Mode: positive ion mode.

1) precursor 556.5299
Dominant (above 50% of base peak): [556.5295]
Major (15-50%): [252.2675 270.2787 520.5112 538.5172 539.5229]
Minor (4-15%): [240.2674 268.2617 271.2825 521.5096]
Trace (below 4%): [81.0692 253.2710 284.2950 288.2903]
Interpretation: C34H70NO4+; most likely C34H69NO4 as [M+H]+. No structure assigned. Likely class: Sphingolipids. Retention time: 13.0 min.
Assigned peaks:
  81.0692 = C6H9+
  240.2674 = C16H34N+
  252.2675 = C17H34N+
  268.2617 = C17H34NO+
  270.2787 = C17H36NO+
  284.2950 = C18H38NO+
  288.2903 = C17H38NO2+
  538.5172 = C34H68NO3+
  556.5295 = C34H70NO4+ (precursor)

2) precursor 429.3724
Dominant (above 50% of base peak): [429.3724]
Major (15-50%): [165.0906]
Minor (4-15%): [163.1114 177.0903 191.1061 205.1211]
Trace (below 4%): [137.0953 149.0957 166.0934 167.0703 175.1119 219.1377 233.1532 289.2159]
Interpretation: Composition C29H49O2+; not identified further. Likely class: Prenol lipids. Retention time: 12.9 min.
Assigned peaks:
  137.0953 = C9H13O+
  149.0957 = C10H13O+
  163.1114 = C11H15O+
  165.0906 = C10H13O2+
  175.1119 = C12H15O+
  177.0903 = C11H13O2+
  191.1061 = C12H15O2+
  205.1211 = C13H17O2+
  219.1377 = C14H19O2+
  233.1532 = C15H21O2+
  289.2159 = C19H29O2+
  429.3724 = C29H49O2+ (precursor)

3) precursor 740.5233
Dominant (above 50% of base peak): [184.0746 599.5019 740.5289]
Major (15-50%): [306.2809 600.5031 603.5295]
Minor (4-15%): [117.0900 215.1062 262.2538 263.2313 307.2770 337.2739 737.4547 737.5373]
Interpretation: Precursor ion composition C41H75NO8P+; no structure assigned. Retention time: 12.6 min.
Assigned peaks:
  117.0900 = C6H13O2+
  184.0746 = C12H10NO+
  215.1062 = C14H15O2+
  337.2739 = C21H37O3+
  599.5019 = C39H67O4+
  740.5289 = C41H75NO8P+ (precursor)

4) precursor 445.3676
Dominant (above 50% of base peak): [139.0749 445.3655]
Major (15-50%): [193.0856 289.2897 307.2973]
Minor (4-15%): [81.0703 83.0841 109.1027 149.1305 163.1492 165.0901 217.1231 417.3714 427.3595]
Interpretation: Composition C29H49O3+; not identified further. Retention time: 13.0 min.
Assigned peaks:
  81.0703 = C6H9+
  139.0749 = C8H11O2+
  165.0901 = C10H13O2+
  193.0856 = C11H13O3+
  289.2897 = C21H37+
  307.2973 = C21H39O+
  417.3714 = C28H49O2+
  445.3655 = C29H49O3+ (precursor)

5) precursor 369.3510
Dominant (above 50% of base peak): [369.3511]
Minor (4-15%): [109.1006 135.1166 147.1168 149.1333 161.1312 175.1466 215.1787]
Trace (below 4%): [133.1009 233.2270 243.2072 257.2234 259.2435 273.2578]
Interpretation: Composition C27H45+; not identified further. Likely class: Steroids and steroid derivatives. Retention time: 13.3 min.
Assigned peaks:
  109.1006 = C8H13+
  133.1009 = C10H13+
  135.1166 = C10H15+
  147.1168 = C11H15+
  161.1312 = C12H17+
  215.1787 = C16H23+
  233.2270 = C17H29+
  273.2578 = C20H33+
  369.3511 = C27H45+ (precursor)

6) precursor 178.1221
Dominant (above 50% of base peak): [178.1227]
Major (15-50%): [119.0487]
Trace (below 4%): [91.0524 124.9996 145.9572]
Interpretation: Composition C11H16NO+; not identified further. Retention time: 14.7 min.
Assigned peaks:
  119.0487 = C8H7O+
  178.1227 = C11H16NO+ (precursor)

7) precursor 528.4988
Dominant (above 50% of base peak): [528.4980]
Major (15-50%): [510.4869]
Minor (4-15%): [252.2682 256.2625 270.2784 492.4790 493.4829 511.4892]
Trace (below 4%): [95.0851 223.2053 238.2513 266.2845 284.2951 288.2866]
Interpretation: C32H66NO4+; most likely C32H65NO4 as [M+H]+. No structure assigned. Likely class: Sphingolipids. Retention time: 12.4 min.
Assigned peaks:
  223.2053 = C15H27O+
  238.2513 = C16H32N+
  252.2682 = C17H34N+
  256.2625 = C16H34NO+
  266.2845 = C18H36N+
  270.2784 = C17H36NO+
  284.2951 = C18H38NO+
  492.4790 = C32H62NO2+
  510.4869 = C32H64NO3+
  528.4980 = C32H66NO4+ (precursor)

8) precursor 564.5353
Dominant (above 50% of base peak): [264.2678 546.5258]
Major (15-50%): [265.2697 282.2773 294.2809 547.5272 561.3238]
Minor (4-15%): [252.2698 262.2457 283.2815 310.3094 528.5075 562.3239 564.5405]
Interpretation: ceramide; Cer 18:1;O2/18:1; C36H69NO3; [M+H]+. Double-bond positions are not determined. Retention time: 14.0 min.
Assigned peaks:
  264.2678 = C18H34N+
  282.2773 = C18H36NO+
  310.3094 = C20H40NO+
  546.5258 = C36H68NO2+

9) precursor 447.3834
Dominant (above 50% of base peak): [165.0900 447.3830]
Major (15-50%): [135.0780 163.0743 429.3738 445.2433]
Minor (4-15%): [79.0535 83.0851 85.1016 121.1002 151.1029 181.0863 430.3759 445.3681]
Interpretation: Composition C29H51O3+; not identified further. Likely class: Prenol lipids. Retention time: 13.3 min.
Possible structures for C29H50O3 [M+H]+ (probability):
  Tocopherylquinone, CC1=C(C)C(=O)C(CCC(C)(O)CCCC(C)CCCC(C)CCCC(C)C)=C(C)C1=O 0.25
  Cc1c(O)c(C)c2c(c1CO)OC(C)(CCCC(C)CCCC(C)CCCC(C)C)CC2 0.14
  Cc1c(C)c2c(c(C)c1O)CCC(C)(CCCC(C)CCCC(C)CCC(O)C(C)C)O2 0.10
  Cc1c(C)c2c(c(C)c1O)CCC(C)(CCCC(C)CC(O)CC(C)CCCC(C)C)O2 0.08
  Cc1c(C)c2c(c(C)c1O)CCC(C)(CCCC(C)CCCC(C)CCCC(C)(C)O)O2 0.08
  something else 0.35
Assigned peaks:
  79.0535 = C6H7+
  83.0851 = C6H11+
  85.1016 = C6H13+
  121.1002 = C9H13+
  163.0743 = C10H11O2+
  165.0900 = C10H13O2+
  181.0863 = C10H13O3+
  429.3738 = C29H49O2+
  447.3830 = C29H51O3+ (precursor)

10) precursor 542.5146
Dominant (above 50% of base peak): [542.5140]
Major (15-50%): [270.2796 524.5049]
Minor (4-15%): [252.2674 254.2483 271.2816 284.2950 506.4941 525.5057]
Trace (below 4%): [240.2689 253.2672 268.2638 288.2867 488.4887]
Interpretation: C33H68NO4+; most likely C33H67NO4 as [M+H]+. No structure assigned. Likely class: Sphingolipids. Retention time: 12.7 min.
Assigned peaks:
  240.2689 = C16H34N+
  252.2674 = C17H34N+
  254.2483 = C16H32NO+
  268.2638 = C17H34NO+
  270.2796 = C17H36NO+
  284.2950 = C18H38NO+
  506.4941 = C33H64NO2+
  524.5049 = C33H66NO3+
  542.5140 = C33H68NO4+ (precursor)

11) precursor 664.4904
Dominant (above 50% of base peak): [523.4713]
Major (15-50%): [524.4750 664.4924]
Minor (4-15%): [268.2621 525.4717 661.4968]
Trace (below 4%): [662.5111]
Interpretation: PE 30:0, C35H70NO8P, [M+H]+; phosphatidylethanolamine by its class-specific fragments. Only the total of carbons and double bonds is known. Retention time: 12.6 min.
Assigned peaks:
  268.2621 = C17H34NO+
  523.4713 = C33H63O4+
  664.4924 = C35H71NO8P+ (precursor)

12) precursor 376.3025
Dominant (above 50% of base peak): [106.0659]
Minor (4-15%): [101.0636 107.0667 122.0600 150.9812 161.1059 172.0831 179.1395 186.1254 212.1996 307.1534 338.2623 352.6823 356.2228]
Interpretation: No confident match or formula. Retention time: 13.1 min.

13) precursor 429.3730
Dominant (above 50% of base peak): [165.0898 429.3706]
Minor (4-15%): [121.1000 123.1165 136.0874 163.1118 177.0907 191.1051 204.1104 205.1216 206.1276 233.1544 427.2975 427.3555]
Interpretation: Composition C29H49O2+; not identified further. Retention time: 13.3 min.
Assigned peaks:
  121.1000 = C9H13+
  123.1165 = C9H15+
  163.1118 = C11H15O+
  165.0898 = C10H13O2+
  177.0907 = C11H13O2+
  205.1216 = C13H17O2+
  429.3706 = C29H49O2+ (precursor)

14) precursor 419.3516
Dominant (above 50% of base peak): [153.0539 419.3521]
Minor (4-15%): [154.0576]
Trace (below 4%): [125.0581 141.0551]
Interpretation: C27H47O3+; most likely C27H46O3 as [M+H]+. No structure assigned. Retention time: 12.4 min.
Possible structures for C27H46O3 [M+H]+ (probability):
  CCCCCCCCCCCCCCCCCCCCC1=CC(=O)C=C(OC)C1=O (in silico) 0.08
  COc1c(O)cc(O)cc1CCC(C)CCCC(C)CCCC(C)CCC=C(C)C 0.04
  something else 0.88
Assigned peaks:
  141.0551 = C7H9O3+
  153.0539 = C8H9O3+
  419.3521 = C27H47O3+ (precursor)

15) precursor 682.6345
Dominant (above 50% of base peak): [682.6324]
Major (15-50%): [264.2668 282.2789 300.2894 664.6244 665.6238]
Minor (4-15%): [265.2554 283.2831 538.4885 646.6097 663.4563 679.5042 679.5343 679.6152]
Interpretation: C42H84NO5+; most likely C42H83NO5 as [M+H]+. No structure assigned. Likely class: Sphingolipids. Retention time: 13.7 min.
Assigned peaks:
  264.2668 = C18H34N+
  282.2789 = C18H36NO+
  300.2894 = C18H38NO2+
  646.6097 = C42H80NO3+
  664.6244 = C42H82NO4+
  682.6324 = C42H84NO5+ (precursor)

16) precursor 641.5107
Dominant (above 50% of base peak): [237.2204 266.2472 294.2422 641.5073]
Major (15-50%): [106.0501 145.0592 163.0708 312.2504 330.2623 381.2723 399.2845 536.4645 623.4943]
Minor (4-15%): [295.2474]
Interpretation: Composition C36H69N2O7+; not identified further. Likely class: Carboxylic acids and derivatives. Retention time: 12.9 min.
Assigned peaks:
  106.0501 = C3H8NO3+
  163.0708 = C5H11N2O4+
  237.2204 = C16H29O+
  266.2472 = C17H32NO+
  294.2422 = C18H32NO2+
  330.2623 = C18H36NO4+
  381.2723 = C21H37N2O4+
  399.2845 = C21H39N2O5+
  536.4645 = C33H62NO4+
  641.5073 = C36H69N2O7+ (precursor)

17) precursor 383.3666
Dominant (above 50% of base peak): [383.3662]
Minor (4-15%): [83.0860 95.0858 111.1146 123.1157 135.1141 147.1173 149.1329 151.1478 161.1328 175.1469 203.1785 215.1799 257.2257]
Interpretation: Composition C28H47+; not identified further. Retention time: 13.6 min.
Assigned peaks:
  83.0860 = C6H11+
  95.0858 = C7H11+
  123.1157 = C9H15+
  147.1173 = C11H15+
  149.1329 = C11H17+
  151.1478 = C11H19+
  161.1328 = C12H17+
  175.1469 = C13H19+
  203.1785 = C15H23+
  215.1799 = C16H23+
  257.2257 = C19H29+
  383.3662 = C28H47+ (precursor)

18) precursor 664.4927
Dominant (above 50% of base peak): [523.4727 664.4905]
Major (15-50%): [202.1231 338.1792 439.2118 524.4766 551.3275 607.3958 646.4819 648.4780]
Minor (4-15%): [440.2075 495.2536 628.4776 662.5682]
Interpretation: [M+H]+ of PE 30:0, C35H70NO8P (rule-based lipid annotation). Retention time: 13.1 min.
Assigned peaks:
  202.1231 = C13H16NO+
  523.4727 = C33H63O4+
  646.4819 = C35H69NO7P+
  664.4905 = C35H71NO8P+ (precursor)

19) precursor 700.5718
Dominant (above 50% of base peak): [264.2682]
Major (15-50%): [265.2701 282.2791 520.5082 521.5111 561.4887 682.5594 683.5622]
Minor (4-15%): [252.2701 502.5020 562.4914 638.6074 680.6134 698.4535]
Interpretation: Level 3: HexCer 18:1;O2/16:0 | C40H77NO8 | [M+H]+. Retention time: 12.6 min.
Assigned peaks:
  264.2682 = C18H34N+
  282.2791 = C18H36NO+
  520.5082 = C34H66NO2+
  682.5594 = C40H76NO7+

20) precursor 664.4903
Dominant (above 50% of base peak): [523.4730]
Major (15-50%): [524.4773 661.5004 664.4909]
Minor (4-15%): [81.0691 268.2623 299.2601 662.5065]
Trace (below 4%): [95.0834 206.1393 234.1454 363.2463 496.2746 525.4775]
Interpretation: phosphatidylethanolamine; PE 30:0; C35H70NO8P; [M+H]+. Retention time: 12.6 min.
Assigned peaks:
  81.0691 = C6H9+
  268.2623 = C17H34NO+
  523.4730 = C33H63O4+
  664.4909 = C35H71NO8P+ (precursor)

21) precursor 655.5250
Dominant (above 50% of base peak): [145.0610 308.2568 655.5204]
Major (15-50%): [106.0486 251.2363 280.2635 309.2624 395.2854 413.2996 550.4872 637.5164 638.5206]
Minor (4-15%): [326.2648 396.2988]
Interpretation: C37H71N2O7+; most likely C37H70N2O7 as [M+H]+. No structure assigned. Likely class: Carboxylic acids and derivatives. Retention time: 13.2 min.
Possible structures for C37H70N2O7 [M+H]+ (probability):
  CC(C)CCCCCCCCCCCC(=O)OC(CCCCCCCCCCCC(C)C)CC(=O)NCC(=O)NC(CO)C(=O)O 0.49
  NAGlySer 15:0/17:0, CCCCCCCCCCCCCCC(=O)OC(CCCCCCCC)CCCCCCCC(=O)NCC(=O)NC(CO)C(=O)O 0.05
  something else 0.46
Assigned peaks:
  145.0610 = C5H9N2O3+
  251.2363 = C17H31O+
  280.2635 = C18H34NO+
  308.2568 = C19H34NO2+
  396.2988 = C22H40N2O4+•
  413.2996 = C22H41N2O5+
  637.5164 = C37H69N2O6+
  638.5206 = C37H70N2O6+•
  655.5204 = C37H71N2O7+ (precursor)

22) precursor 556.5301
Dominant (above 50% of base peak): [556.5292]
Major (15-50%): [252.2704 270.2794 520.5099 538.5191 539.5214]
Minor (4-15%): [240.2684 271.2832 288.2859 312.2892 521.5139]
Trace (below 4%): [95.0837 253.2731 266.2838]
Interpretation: C34H70NO4+; most likely C34H69NO4 as [M+H]+. No structure assigned. Likely class: Sphingolipids. Retention time: 13.0 min.
Assigned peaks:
  240.2684 = C16H34N+
  266.2838 = C18H36N+
  270.2794 = C17H36NO+
  312.2892 = C19H38NO2+
  520.5099 = C34H66NO2+
  538.5191 = C34H68NO3+
  556.5292 = C34H70NO4+ (precursor)

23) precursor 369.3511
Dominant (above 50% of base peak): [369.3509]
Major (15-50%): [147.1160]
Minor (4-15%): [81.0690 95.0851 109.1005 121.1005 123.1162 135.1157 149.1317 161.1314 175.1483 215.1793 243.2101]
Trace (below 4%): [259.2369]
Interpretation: Composition C27H45+; not identified further. Likely class: Steroids and steroid derivatives. Retention time: 13.3 min.
Assigned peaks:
  81.0690 = C6H9+
  95.0851 = C7H11+
  109.1005 = C8H13+
  121.1005 = C9H13+
  123.1162 = C9H15+
  135.1157 = C10H15+
  147.1160 = C11H15+
  149.1317 = C11H17+
  161.1314 = C12H17+
  175.1483 = C13H19+
  215.1793 = C16H23+
  243.2101 = C18H27+
  369.3509 = C27H45+ (precursor)

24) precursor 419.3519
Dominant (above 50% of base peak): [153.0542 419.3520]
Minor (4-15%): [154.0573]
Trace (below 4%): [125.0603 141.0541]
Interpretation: C27H47O3+; most likely C27H46O3 as [M+H]+. No structure assigned. Retention time: 12.5 min.
Possible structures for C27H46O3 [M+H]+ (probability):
  CCCCCCCCCCCCCCCCCCCCC1=CC(=O)C=C(OC)C1=O (in silico) 0.08
  COc1c(O)cc(O)cc1CCC(C)CCCC(C)CCCC(C)CCC=C(C)C 0.04
  something else 0.88
Assigned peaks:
  153.0542 = C8H9O3+
  419.3520 = C27H47O3+ (precursor)

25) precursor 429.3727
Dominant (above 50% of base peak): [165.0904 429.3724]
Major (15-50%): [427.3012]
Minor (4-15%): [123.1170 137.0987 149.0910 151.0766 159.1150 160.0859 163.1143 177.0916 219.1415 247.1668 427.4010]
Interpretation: Composition C29H49O2+; not identified further. Retention time: 13.5 min.
Assigned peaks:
  123.1170 = C9H15+
  165.0904 = C10H13O2+
  177.0916 = C11H13O2+
  429.3724 = C29H49O2+ (precursor)

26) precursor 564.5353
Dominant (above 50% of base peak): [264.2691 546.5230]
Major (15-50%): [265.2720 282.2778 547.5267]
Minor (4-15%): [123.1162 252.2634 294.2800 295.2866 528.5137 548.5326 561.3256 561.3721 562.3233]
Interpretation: Cer 18:1;O2/18:1, C36H69NO3, [M+H]+; ceramide by its class-specific fragments. Retention time: 14.0 min.
Assigned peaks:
  123.1162 = C9H15+
  264.2691 = C18H34N+
  282.2778 = C18H36NO+
  294.2800 = C19H36NO+
  528.5137 = C36H66NO+
  546.5230 = C36H68NO2+

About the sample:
Sample origin: Mus musculus
Instrument: maXis
Health: autism spectrum disorder model
Study: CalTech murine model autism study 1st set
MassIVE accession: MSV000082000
